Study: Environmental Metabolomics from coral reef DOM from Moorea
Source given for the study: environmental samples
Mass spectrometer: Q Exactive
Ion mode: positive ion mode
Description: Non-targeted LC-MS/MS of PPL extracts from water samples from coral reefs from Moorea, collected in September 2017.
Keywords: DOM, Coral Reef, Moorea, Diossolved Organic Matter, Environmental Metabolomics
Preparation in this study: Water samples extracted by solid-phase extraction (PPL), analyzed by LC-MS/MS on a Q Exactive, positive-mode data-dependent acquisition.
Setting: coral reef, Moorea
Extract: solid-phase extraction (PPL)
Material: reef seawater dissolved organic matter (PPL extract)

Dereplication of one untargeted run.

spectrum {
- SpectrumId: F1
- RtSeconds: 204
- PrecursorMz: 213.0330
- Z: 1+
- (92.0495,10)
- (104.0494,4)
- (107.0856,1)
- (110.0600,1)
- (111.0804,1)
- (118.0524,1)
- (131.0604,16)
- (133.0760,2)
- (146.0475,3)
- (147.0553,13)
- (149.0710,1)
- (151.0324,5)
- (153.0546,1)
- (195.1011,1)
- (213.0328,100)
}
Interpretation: Likely formula C8H8N2O3S ([M+H]+, ion C8H9N2O3S+).
Fragment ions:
- 213.0328 precursor
- 151.0324 C7H7N2S+ (CH2O3 lost)
- 149.0710 C8H9N2O+ (O2S lost)
- 147.0553 C8H7N2O+ (H2O2S lost)
- 146.0475 C8H6N2O+•
- 133.0760 C8H9N2+ (SO3 lost)
- 131.0604 C8H7N2+ (H2O3S lost)
- 110.0600 C6H8NO+ (C2HNO2S lost)
- 104.0494 C7H6N+ (CH3NO3S lost)
- 92.0495 C6H6N+ (C2H3NO3S lost)
Ranked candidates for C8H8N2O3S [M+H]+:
- 1-methylbenzimidazole-2-sulfonic acid, Cn1c(S(=O)(=O)O)nc2ccccc21 7%
- 6-methyl-1H-benzimidazole-2-sulfonic acid, Cc1ccc2nc(S(=O)(=O)O)[nH]c2c1 6%
- not listed 87%

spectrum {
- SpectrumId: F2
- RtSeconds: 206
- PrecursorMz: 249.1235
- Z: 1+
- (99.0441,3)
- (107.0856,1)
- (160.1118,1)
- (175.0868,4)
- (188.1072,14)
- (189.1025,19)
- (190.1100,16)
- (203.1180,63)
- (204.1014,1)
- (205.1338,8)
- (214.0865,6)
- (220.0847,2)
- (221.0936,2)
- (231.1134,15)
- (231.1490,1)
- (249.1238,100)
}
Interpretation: Likely formula C13H16N2O3 ([M+H]+, ion C13H17N2O3+).
Fragment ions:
- 249.1238 precursor
- 231.1134 C13H15N2O2+ (H2O lost)
- 214.0865 C13H12NO2+ (H2O + NH3 lost)
- 205.1338 C12H17N2O+ (CO2 lost)
- 203.1180 C12H15N2O+ (CH2O2 lost)
- 190.1100 C11H14N2O+•
- 189.1025 C11H13N2O+ (C2H4O2 lost)
- 188.1072 C12H14NO+ (CH3NO2 lost)
- 175.0868 C10H11N2O+ (C3H6O2 lost)
- 99.0441 C5H7O2+ (C8H10N2O lost)

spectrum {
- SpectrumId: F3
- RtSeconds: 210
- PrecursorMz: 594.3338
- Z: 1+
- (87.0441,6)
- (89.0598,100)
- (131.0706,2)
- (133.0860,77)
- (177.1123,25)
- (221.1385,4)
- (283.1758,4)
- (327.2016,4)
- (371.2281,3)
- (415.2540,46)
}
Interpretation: Likely formula C24H48O15 ([M+NH4]+, ion C24H52NO15+). Likely class: Organooxygen compounds.
Fragment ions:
- 415.2540 C18H39O10+ (C6H13NO5 lost)
- 221.1385 C10H21O5+
- 177.1123 C8H17O4+
- 133.0860 C6H13O3+
- 89.0598 C4H9O2+
- 87.0441 C4H7O2+
Ranked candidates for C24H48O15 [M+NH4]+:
- OCCOCCOCCOCCOCCOCCOCCOCCOCCOC1OC(CO)C(O)C(O)C1O (in silico) 21%
- not listed 79%

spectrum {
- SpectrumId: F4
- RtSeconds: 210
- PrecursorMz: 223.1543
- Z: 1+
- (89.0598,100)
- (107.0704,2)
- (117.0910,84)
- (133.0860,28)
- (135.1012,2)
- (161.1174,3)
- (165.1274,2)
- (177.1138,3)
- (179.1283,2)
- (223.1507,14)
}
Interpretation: Composition C10H23O5+; not identified further. Likely class: Organooxygen compounds.
Fragment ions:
- 133.0860 C6H13O3+ (C4H10O2 lost)
- 117.0910 C6H13O2+ (C4H10O3 lost)
- 89.0598 C4H9O2+ (C6H14O3 lost)

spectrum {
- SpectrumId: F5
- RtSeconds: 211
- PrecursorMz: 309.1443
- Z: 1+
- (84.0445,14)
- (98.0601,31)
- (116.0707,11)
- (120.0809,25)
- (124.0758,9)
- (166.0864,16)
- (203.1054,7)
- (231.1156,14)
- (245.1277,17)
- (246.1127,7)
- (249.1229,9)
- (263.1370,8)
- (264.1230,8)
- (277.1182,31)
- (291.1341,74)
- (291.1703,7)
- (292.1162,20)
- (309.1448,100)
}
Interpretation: Likely formula C15H20N2O5 ([M+H]+, ion C15H21N2O5+).
Fragment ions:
- 309.1448 precursor
- 291.1341 C15H19N2O4+ (H2O lost)
- 277.1182 C14H17N2O4+ (CH4O lost)
- 264.1230 C14H18NO4+ (CH3NO lost)
- 249.1229 C13H17N2O3+ (C2H4O2 lost)
- 246.1127 C14H16NO3+ (CH5NO2 lost)
- 245.1277 C14H17N2O2+ (CH2O2 + H2O lost)
- 166.0864 C9H12NO2+ (C6H9NO3 lost)
- 124.0758 C7H10NO+ (C8H11NO4 lost)
- 120.0809 C8H10N+ (C7H11NO5 lost)
- 116.0707 C5H10NO2+ (C10H11NO3 lost)
- 98.0601 C5H8NO+
- 84.0445 C4H6NO+

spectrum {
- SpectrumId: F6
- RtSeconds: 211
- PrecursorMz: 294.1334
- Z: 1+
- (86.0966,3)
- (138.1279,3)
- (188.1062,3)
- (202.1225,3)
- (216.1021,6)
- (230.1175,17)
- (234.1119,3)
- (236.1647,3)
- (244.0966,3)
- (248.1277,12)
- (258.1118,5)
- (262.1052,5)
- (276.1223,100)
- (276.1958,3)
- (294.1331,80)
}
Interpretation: Likely formula C15H19NO5 ([M+H]+, ion C15H20NO5+).
Fragment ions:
- 294.1331 precursor
- 276.1223 C15H18NO4+ (H2O lost)
- 258.1118 C15H16NO3+ (2 H2O lost)
- 248.1277 C14H18NO3+ (CH2O2 lost)
- 230.1175 C14H16NO2+ (CH2O2 + H2O lost)
- 216.1021 C13H14NO2+ (C2H6O3 lost)

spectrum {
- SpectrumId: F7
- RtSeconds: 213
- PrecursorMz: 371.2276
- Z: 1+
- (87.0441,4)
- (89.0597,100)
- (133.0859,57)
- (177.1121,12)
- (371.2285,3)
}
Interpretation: Composition C16H35O9+; not identified further. Likely class: Organooxygen compounds.
Fragment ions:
- 371.2285 precursor
- 177.1121 C8H17O4+ (C8H18O5 lost)
- 133.0859 C6H13O3+
- 89.0597 C4H9O2+
- 87.0441 C4H7O2+

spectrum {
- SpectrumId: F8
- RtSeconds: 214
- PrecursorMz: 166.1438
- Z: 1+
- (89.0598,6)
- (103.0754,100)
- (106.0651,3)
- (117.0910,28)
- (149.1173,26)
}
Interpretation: Likely formula C7H16O3 ([M+NH4]+, ion C7H20NO3+).
Fragment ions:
- 149.1173 C7H17O3+ (NH3 lost)
- 117.0910 C6H13O2+ (CH7NO lost)
- 103.0754 C5H11O2+ (C2H9NO lost)
- 89.0598 C4H9O2+ (C3H11NO lost)
Ranked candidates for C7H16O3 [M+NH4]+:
- 1-ethoxy-2-(2-methoxyethoxy)ethane, CCOCCOCCOC 7%
- 1-ethoxy-2,3-dimethoxypropane, CCOCC(COC)OC 3%
- not listed 90%

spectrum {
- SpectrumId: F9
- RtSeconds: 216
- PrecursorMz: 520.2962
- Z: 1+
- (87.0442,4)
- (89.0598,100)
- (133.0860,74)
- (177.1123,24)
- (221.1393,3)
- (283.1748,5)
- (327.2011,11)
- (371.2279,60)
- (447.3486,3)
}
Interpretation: Likely formula C21H42O13 ([M+NH4]+, ion C21H46NO13+). Likely class: Organooxygen compounds.
Fragment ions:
- 371.2279 C16H35O9+ (C5H11NO4 lost)
- 327.2011 C14H31O8+ (C7H15NO5 lost)
- 283.1748 C12H27O7+
- 177.1123 C8H17O4+
- 133.0860 C6H13O3+
- 89.0598 C4H9O2+
Ranked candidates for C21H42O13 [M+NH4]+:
- OCCOCCOCCOCCOCCOCCOCCOCCOC1OCC(O)C(O)C1O (in silico) 10%
- OCCOCCOCCOCCOCCOCCOCCOCCOC1OC(CO)C(O)C1O (in silico) 5%
- not listed 85%

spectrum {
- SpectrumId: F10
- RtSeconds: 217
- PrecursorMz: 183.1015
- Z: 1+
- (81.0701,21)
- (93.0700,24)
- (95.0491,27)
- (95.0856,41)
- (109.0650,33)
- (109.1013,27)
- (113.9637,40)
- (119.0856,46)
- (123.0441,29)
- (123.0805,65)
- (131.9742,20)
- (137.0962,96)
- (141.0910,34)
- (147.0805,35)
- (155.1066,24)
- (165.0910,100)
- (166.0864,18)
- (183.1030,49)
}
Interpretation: Composition C10H15O3+; not identified further.
Fragment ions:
- 183.1030 precursor
- 165.0910 C10H13O2+ (H2O lost)
- 155.1066 C9H15O2+ (CO lost)
- 147.0805 C10H11O+ (2 H2O lost)
- 141.0910 C8H13O2+ (C2H2O lost)
- 137.0962 C9H13O+ (CH2O2 lost)
- 123.0805 C8H11O+ (C2H4O2 lost)
- 123.0441 C7H7O2+ (C3H8O lost)
- 119.0856 C9H11+ (CH2O2 + H2O lost)
- 109.1013 C8H13+ (C2H2O3 lost)
- 109.0650 C7H9O+ (C3H6O2 lost)
- 95.0856 C7H11+ (C3H4O3 lost)
- 95.0491 C6H7O+ (C4H8O2 lost)
- 93.0700 C7H9+ (C3H6O3 lost)
- 81.0701 C6H9+ (C4H6O3 lost)

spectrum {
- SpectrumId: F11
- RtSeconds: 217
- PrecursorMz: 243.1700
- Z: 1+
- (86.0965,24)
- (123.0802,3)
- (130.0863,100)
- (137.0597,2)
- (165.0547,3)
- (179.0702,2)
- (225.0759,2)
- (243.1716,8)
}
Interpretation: Likely formula C12H22N2O3 ([M+H]+, ion C12H23N2O3+). Likely class: Carboxylic acids and derivatives.
Fragment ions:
- 243.1716 precursor
- 130.0863 C6H12NO2+ (C6H11NO lost)
- 86.0965 C5H12N+ (C7H11NO3 lost)

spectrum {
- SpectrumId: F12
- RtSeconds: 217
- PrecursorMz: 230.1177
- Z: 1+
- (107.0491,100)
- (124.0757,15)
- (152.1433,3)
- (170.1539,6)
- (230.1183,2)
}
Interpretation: Composition C14H16NO2+; not identified further.
Fragment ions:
- 230.1183 precursor
- 124.0757 C7H10NO+ (C7H6O lost)
- 107.0491 C7H7O+ (C7H9NO lost)

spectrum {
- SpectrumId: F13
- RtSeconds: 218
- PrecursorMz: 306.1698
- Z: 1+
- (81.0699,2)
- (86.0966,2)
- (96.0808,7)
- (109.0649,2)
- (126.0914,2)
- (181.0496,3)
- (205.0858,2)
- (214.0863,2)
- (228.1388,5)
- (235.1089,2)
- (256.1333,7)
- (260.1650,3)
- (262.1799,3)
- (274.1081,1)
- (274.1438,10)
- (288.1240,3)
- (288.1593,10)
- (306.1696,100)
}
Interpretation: Likely formula C17H23NO4 ([M+H]+, ion C17H24NO4+).
Fragment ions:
- 306.1696 precursor
- 288.1593 C17H22NO3+ (H2O lost)
- 274.1438 C16H20NO3+ (CH4O lost)
- 262.1799 C16H24NO2+ (CO2 lost)
- 260.1650 C16H22NO2+ (CH2O2 lost)
- 256.1333 C16H18NO2+ (CH6O2 lost)
- 228.1388 C15H18NO+ (C2H6O3 lost)
- 205.0858 C12H13O3+ (C5H11NO lost)
- 181.0496 C9H9O4+ (C8H15N lost)
- 126.0914 C7H12NO+ (C10H12O3 lost)
- 109.0649 C7H9O+ (C10H15NO3 lost)
- 96.0808 C6H10N+
- 86.0966 C5H12N+
- 81.0699 C6H9+

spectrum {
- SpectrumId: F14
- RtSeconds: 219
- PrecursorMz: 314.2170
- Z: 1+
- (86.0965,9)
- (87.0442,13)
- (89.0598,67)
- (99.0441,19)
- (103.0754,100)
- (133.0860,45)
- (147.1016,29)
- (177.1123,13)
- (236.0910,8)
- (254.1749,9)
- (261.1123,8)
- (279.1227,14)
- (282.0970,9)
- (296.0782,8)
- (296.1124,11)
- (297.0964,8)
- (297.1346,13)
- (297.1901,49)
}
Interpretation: Likely formula C13H28O7 ([M+NH4]+, ion C13H32NO7+).
Fragment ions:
- 297.1901 C13H29O7+ (NH3 lost)
- 147.1016 C7H15O3+ (C6H17NO4 lost)
- 133.0860 C6H13O3+ (C7H19NO4 lost)
- 103.0754 C5H11O2+
- 99.0441 C5H7O2+
- 89.0598 C4H9O2+
- 87.0442 C4H7O2+
Ranked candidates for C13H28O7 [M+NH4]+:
- hexaethylene glycol monomethyl ether, COCCOCCOCCOCCOCCOCCO 46%
- not listed 54%

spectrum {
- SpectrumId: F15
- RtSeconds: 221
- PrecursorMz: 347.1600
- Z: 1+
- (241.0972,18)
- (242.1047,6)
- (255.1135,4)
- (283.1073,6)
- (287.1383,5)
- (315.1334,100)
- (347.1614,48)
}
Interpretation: Composition C18H23N2O5+; not identified further.
Fragment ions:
- 347.1614 precursor
- 315.1334 C17H19N2O4+ (CH4O lost)
- 287.1383 C16H19N2O3+ (C2H4O2 lost)
- 283.1073 C16H15N2O3+ (C2H8O2 lost)
- 255.1135 C15H15N2O2+ (C3H8O3 lost)
- 241.0972 C14H13N2O2+ (C4H10O3 lost)

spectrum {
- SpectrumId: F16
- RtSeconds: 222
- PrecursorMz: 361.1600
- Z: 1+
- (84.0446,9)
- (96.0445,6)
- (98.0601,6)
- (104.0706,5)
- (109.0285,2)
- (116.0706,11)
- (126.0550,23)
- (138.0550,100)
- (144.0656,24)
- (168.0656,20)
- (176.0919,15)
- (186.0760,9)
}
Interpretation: Tentative composition C15H25N2O8+.
Fragment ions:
- 186.0760 C8H12NO4+ (C7H13NO4 lost)
- 176.0919 C7H14NO4+ (C8H11NO4 lost)
- 168.0656 C8H10NO3+ (C7H15NO5 lost)
- 144.0656 C6H10NO3+
- 138.0550 C7H8NO2+
- 126.0550 C6H8NO2+
- 116.0706 C5H10NO2+
- 104.0706 C4H10NO2+
- 98.0601 C5H8NO+
- 96.0445 C5H6NO+
- 84.0446 C4H6NO+
Ranked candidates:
- COC(=O)C(C)NC(=O)C(C)OC1C(O)C2COC(O2)C1NC(C)=O as [M+H]+ (in silico) 9%
- COC(=O)C(C)NC(=O)C(C)OC1C(O)C(CO)OC(O)C1NC(C)=O as [M+H-H2O]+ (in silico) 4%
- not listed 87%

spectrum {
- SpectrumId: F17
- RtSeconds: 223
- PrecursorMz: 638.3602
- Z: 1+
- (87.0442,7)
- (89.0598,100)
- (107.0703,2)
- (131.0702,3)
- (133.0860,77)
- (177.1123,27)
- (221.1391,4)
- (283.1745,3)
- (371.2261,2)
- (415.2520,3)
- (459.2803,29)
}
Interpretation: Likely formula C26H52O16 ([M+NH4]+, ion C26H56NO16+). Likely class: Organooxygen compounds.
Fragment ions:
- 459.2803 C20H43O11+ (C6H13NO5 lost)
- 221.1391 C10H21O5+
- 177.1123 C8H17O4+
- 133.0860 C6H13O3+
- 89.0598 C4H9O2+
- 87.0442 C4H7O2+
Ranked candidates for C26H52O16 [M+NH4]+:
- OCCOCCOCCOCCOCCOCCOCCOCCOCCOCCOC1OC(CO)C(O)C(O)C1O (in silico) 18%
- OCCOCCOCCOCCOCCOCCOCCOCCOCCOCCOCC1OC(O)C(O)C(O)C1O 4%
- not listed 78%

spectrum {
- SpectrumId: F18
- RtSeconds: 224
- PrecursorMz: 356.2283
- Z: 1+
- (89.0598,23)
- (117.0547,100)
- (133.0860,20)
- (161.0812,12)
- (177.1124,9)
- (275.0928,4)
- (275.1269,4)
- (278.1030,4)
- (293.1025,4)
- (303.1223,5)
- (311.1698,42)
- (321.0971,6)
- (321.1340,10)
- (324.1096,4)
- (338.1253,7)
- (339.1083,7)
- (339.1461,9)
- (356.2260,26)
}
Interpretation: Likely formula C15H30O8 ([M+NH4]+, ion C15H34NO8+).
Fragment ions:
- 356.2260 precursor
- 311.1698 C13H27O8+ (C2H7N lost)
- 177.1124 C8H17O4+ (C7H17NO4 lost)
- 161.0812 C7H13O4+ (C8H21NO4 lost)
- 133.0860 C6H13O3+
- 117.0547 C5H9O3+
- 89.0598 C4H9O2+

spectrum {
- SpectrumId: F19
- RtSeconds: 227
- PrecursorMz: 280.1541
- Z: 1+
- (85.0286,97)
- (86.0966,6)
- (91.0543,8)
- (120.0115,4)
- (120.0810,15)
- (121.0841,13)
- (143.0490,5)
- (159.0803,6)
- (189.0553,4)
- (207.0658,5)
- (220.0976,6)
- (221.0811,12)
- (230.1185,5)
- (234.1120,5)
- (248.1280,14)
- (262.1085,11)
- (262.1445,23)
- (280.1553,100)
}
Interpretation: Composition C15H22NO4+; not identified further. Likely class: Fatty Acyls.
Fragment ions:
- 280.1553 precursor
- 262.1445 C15H20NO3+ (H2O lost)
- 248.1280 C14H18NO3+ (CH4O lost)
- 234.1120 C13H16NO3+ (C2H6O lost)
- 230.1185 C14H16NO2+ (CH6O2 lost)
- 221.0811 C12H13O4+ (C3H9N lost)
- 220.0976 C12H14NO3+ (C3H8O lost)
- 207.0658 C11H11O4+ (C4H11N lost)
- 159.0803 C11H11O+ (C4H11NO3 lost)
- 143.0490 C10H7O+ (C5H15NO3 lost)
- 120.0810 C8H10N+ (C7H12O4 lost)
- 91.0543 C7H7+ (C8H15NO4 lost)
- 86.0966 C5H12N+ (C10H10O4 lost)
- 85.0286 C4H5O2+ (C11H17NO2 lost)

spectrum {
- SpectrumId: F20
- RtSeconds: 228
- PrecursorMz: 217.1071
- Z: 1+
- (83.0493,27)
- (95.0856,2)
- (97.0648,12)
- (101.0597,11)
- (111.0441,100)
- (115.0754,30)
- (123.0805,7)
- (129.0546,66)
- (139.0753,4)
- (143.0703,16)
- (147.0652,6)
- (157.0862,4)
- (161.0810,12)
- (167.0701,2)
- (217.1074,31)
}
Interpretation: Composition C10H17O5+; not identified further.
Fragment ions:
- 217.1074 precursor
- 161.0810 C7H13O4+ (C3H4O lost)
- 147.0652 C6H11O4+ (C4H6O lost)
- 143.0703 C7H11O3+ (C3H6O2 lost)
- 129.0546 C6H9O3+ (C4H8O2 lost)
- 123.0805 C8H11O+ (C2H6O4 lost)
- 115.0754 C6H11O2+ (C4H6O3 lost)
- 111.0441 C6H7O2+ (C4H10O3 lost)
- 101.0597 C5H9O2+ (C5H8O3 lost)
- 97.0648 C6H9O+ (C4H8O4 lost)
- 83.0493 C5H7O+ (C5H10O4 lost)

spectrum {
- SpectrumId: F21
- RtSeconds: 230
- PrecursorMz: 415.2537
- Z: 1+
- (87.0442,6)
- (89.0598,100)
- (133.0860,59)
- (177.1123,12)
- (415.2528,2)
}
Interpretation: Level 3: C18H38O10 | [M+H]+ | Nonaethylene glycol or isomer | OCCOCCOCCOCCOCCOCCOCCOCCOCCO. Compound class: Organic oxygen compounds > Organooxygen compounds.
Fragment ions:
- 415.2528 precursor
- 177.1123 C8H17O4+
- 133.0860 C6H13O3+
- 89.0598 C4H9O2+
- 87.0442 C4H7O2+

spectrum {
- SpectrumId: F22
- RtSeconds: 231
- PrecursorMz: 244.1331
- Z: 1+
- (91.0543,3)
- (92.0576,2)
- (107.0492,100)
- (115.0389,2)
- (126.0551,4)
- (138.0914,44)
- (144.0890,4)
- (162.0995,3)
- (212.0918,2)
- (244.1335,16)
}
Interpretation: Likely formula C15H17NO2 ([M+H]+, ion C15H18NO2+).
Fragment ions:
- 244.1335 precursor
- 138.0914 C8H12NO+ (C7H6O lost)
- 107.0492 C7H7O+ (C8H11NO lost)
Ranked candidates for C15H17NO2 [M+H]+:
- 2-[[(2-hydroxyphenyl)methyl-methylamino]methyl]phenol, CN(Cc1ccccc1O)Cc1ccccc1O 27%
- not listed 73%

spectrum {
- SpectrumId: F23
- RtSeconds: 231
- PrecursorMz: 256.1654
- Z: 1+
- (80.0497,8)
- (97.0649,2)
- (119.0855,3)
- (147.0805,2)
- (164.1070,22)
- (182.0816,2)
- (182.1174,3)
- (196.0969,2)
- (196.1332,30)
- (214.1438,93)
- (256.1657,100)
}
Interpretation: Likely formula C12H21N3O3 ([M+H]+, ion C12H22N3O3+).
Fragment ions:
- 256.1657 precursor
- 214.1438 C11H20NO3+ (CH2N2 lost)
- 196.1332 C11H18NO2+ (CH4N2O lost)
- 164.1070 C10H14NO+ (C2H8N2O2 lost)
- 80.0497 C5H6N+ (C7H16N2O3 lost)

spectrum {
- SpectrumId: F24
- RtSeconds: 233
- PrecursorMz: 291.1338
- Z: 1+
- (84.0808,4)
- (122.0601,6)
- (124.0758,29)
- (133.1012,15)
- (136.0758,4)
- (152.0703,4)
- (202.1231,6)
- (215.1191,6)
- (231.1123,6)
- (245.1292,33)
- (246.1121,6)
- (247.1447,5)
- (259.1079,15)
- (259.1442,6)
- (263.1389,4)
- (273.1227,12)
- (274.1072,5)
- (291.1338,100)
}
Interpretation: Composition C15H19N2O4+; not identified further.
Fragment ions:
- 291.1338 precursor
- 274.1072 C15H16NO4+ (NH3 lost)
- 273.1227 C15H17N2O3+ (H2O lost)
- 263.1389 C14H19N2O3+ (CO lost)
- 259.1079 C14H15N2O3+ (CH4O lost)
- 247.1447 C14H19N2O2+ (CO2 lost)
- 246.1121 C14H16NO3+ (CH3NO lost)
- 245.1292 C14H17N2O2+ (CH2O2 lost)
- 231.1123 C13H15N2O2+ (C2H4O2 lost)
- 202.1231 C13H16NO+ (C2H3NO3 lost)
- 152.0703 C8H10NO2+ (C7H9NO2 lost)
- 136.0758 C8H10NO+ (C7H9NO3 lost)
- 133.1012 C10H13+ (C5H6N2O4 lost)
- 124.0758 C7H10NO+ (C8H9NO3 lost)
- 122.0601 C7H8NO+ (C8H11NO3 lost)
- 84.0808 C5H10N+

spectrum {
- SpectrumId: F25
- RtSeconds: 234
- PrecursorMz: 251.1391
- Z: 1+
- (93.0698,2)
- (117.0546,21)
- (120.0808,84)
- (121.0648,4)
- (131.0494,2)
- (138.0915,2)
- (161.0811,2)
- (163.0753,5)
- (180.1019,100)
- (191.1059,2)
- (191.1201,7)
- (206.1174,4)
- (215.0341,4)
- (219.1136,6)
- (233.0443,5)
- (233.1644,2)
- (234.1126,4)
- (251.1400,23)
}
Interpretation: Likely formula C13H18N2O3 ([M+H]+, ion C13H19N2O3+). Likely class: Carboxylic acids and derivatives.
Fragment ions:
- 251.1400 precursor
- 234.1126 C13H16NO3+ (NH3 lost)
- 219.1136 C12H15N2O2+ (CH4O lost)
- 180.1019 C10H14NO2+ (C3H5NO lost)
- 163.0753 C10H11O2+ (C3H8N2O lost)
- 120.0808 C8H10N+ (C5H9NO3 lost)
- 117.0546 C5H9O3+ (C8H10N2 lost)

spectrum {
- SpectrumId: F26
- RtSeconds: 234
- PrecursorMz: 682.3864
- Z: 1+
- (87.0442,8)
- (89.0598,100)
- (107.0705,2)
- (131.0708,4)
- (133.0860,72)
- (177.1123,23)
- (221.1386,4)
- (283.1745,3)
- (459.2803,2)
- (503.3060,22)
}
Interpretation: Likely formula C28H56O17 ([M+NH4]+, ion C28H60NO17+). Likely class: Organooxygen compounds.
Fragment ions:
- 503.3060 C22H47O12+ (C6H13NO5 lost)
- 221.1386 C10H21O5+
- 177.1123 C8H17O4+
- 133.0860 C6H13O3+
- 89.0598 C4H9O2+
- 87.0442 C4H7O2+
Ranked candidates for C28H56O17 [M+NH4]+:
- OCCOCCOCCOCCOCCOCCOCCOCCOCCOCCOCCOC1OC(CO)C(O)C(O)C1O (in silico) 16%
- not listed 84%

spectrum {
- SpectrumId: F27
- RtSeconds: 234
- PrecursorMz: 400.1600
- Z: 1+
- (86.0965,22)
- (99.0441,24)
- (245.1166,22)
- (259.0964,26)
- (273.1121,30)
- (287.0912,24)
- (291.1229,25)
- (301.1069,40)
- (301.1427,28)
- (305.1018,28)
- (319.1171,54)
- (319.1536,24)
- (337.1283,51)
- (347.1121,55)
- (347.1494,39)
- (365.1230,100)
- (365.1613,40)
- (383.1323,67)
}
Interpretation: Composition C18H26NO9+; not identified further.
Fragment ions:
- 365.1230 C18H21O8+ (H2O + NH3 lost)
- 347.1121 C18H19O7+ (2 H2O + NH3 lost)
- 337.1283 C17H21O7+ (CH5NO2 lost)
- 319.1171 C17H19O6+ (CH7NO3 lost)
- 305.1018 C16H17O6+ (C2H9NO3 lost)
- 301.1069 C17H17O5+ (CH9NO4 lost)
- 291.1229 C16H19O5+ (C2H7NO4 lost)
- 287.0912 C16H15O5+ (C2H11NO4 lost)
- 273.1121 C16H17O4+ (C2H9NO5 lost)
- 259.0964 C15H15O4+ (C3H11NO5 lost)
- 245.1166 C15H17O3+ (C3H9NO6 lost)
- 99.0441 C5H7O2+

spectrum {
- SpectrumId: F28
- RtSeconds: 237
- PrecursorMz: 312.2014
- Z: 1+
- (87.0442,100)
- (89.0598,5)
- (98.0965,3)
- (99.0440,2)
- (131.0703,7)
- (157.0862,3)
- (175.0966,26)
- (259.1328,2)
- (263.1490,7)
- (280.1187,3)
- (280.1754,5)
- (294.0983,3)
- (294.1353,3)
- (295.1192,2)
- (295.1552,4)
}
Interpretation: Likely formula C13H26O7 ([M+NH4]+, ion C13H30NO7+). Likely class: Organooxygen compounds.
Fragment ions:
- 280.1754 C12H26NO6+ (CH4O lost)
- 263.1490 C12H23O6+ (CH7NO lost)
- 131.0703 C6H11O3+ (C7H19NO4 lost)
- 89.0598 C4H9O2+
- 87.0442 C4H7O2+
Ranked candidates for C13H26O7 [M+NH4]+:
- COCCOCCOCCOCCOCCOC(C)=O 18%
- 2-methoxy-1,4,7,10,13,16-hexaoxacyclooctadecane, COC1COCCOCCOCCOCCOCCO1 7%
- COCCOCCOCCOCCOCCOCC=O 3%
- not listed 72%

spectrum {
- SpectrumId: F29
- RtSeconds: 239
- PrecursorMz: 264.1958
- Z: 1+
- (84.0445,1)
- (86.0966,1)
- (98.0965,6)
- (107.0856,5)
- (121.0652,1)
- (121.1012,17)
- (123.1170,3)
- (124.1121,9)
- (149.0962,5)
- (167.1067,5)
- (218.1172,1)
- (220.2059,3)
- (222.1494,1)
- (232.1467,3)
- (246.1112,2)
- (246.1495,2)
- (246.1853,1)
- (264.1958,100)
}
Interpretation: Composition C16H26NO2+; not identified further.
Fragment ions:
- 264.1958 precursor
- 246.1853 C16H24NO+ (H2O lost)
- 232.1467 C15H20O2+•
- 222.1494 C13H20NO2+ (C3H6 lost)
- 220.2059 C15H26N+ (CO2 lost)
- 167.1067 C10H15O2+ (C6H11N lost)
- 149.0962 C10H13O+ (C6H13NO lost)
- 124.1121 C8H14N+ (C8H12O2 lost)
- 123.1170 C9H15+ (C7H11NO2 lost)
- 121.1012 C9H13+ (C7H13NO2 lost)
- 121.0652 C8H9O+ (C8H17NO lost)
- 107.0856 C8H11+ (C8H15NO2 lost)
- 98.0965 C6H12N+ (C10H14O2 lost)
- 86.0966 C5H12N+ (C11H14O2 lost)
- 84.0445 C4H6NO+ (C12H20O lost)
